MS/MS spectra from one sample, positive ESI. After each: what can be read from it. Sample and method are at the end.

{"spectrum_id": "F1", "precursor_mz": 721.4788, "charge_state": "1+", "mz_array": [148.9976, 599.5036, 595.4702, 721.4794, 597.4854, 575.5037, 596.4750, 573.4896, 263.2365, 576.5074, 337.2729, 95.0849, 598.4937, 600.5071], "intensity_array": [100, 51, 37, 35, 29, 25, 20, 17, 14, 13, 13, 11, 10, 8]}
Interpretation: CCC=CCC=CCC=CCCCCCCCC(=O)OC(COC(=O)CCCCCCCCCCCCCCC)COP(=O)(O)OCC or a close isomer (C39H71O8P, [M+Na]+). Class: Glycerophospholipids. Estimated probability 0.92. Retention 9.5 min.
Candidates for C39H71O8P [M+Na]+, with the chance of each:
CCC=CCC=CCC=CCCCCCCCC(=O)OC(COC(=O)CCCCCCCCCCCCCCC)COP(=O)(O)OCC, p=44%
CCCC=CCC=CCCCCCCCC(=O)OC(COC(=O)CCCCCCCC=CCCCCCCCC)COP(=O)(O)OCC, p=4%
CCC=CCC=CCC=CCCCCCCCCCC(=O)OC(COC(=O)CCCCCCCCCCCCC)COP(=O)(O)OCC, p=3%
none of these, p=49%
Fragment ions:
95.0849 = C7H11+
148.9976 = C2H7NaO4P+
263.2365 = C18H31O+
573.4896 = C37H65O4+
597.4854 = C37H66NaO4+
599.5036 = C37H68NaO4+
721.4794 = C39H71NaO8P+ (precursor)

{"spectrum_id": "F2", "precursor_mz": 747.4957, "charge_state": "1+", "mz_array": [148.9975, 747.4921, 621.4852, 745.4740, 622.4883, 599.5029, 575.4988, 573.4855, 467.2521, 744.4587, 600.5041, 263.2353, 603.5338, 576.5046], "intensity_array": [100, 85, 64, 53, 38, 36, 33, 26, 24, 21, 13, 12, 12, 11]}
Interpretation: Ion formula C41H73NaO8P+; adduct and structure open. Another ion of the same compound would help confirm this. Estimated probability 0.92. Retention 9.5 min.
Fragment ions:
148.9975 = C2H7NaO4P+
747.4921 = C41H73NaO8P+ (precursor)

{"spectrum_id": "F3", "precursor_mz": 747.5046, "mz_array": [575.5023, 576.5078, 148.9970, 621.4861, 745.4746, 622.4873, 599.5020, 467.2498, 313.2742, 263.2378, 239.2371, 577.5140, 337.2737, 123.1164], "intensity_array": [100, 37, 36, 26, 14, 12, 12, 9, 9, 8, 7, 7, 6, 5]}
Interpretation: No confident match or formula. Retention 9.8 min.

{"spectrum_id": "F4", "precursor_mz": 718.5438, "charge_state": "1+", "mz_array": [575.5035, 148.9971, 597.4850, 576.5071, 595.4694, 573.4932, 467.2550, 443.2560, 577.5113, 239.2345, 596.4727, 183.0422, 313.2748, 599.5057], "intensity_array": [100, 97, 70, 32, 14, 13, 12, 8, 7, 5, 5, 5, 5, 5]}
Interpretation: 1-palmitoyl-2-linoleoyl-glycero-3-phosphoethanol, CCCCCC=CCC=CCCCCCCCC(=O)OC(COC(=O)CCCCCCCCCCCCCCC)COP(=O)(O)OCC or a close isomer (C39H73O8P, [M+NH4]+). Class: Glycerophospholipids. Estimated probability 0.93. Retention 11.0 min.
Candidates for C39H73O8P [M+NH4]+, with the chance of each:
1-palmitoyl-2-linoleoyl-glycero-3-phosphoethanol, CCCCCC=CCC=CCCCCCCCC(=O)OC(COC(=O)CCCCCCCCCCCCCCC)COP(=O)(O)OCC, p=35%
CCCCCC=CCC=CCCCCCCCC(=O)OCC(COP(=O)(O)OCC)OC(=O)CCCCCCCCCCCCCCC, p=8%
none of these, p=57%
Fragment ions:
183.0422 = C5H12O5P+
313.2748 = C19H37O3+
595.4694 = C32H68O7P+
597.4850 = C32H70O7P+

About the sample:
Source given for the study: food metagenome
Instrument: maXis
Study design: Untargeted LC-MS/MS metabolomics of a wide range of fruit, vegetable and other plant foods extracted with ethanol, as part of the Global FoodOmics project. Runs are single food items, with solvent blanks and standard mixes; no treatment comparison is intended.
Preparation in this study: Standard ethanol extraction; C18 reversed-phase UHPLC; Bruker maXis Impact QTOF, positive polarity LC-MS/MS.
Method: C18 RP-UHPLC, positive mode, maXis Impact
Extract: ethanol
Material: STEM lettuce
Project: GFOP - Food - Plate20 fruit/veg
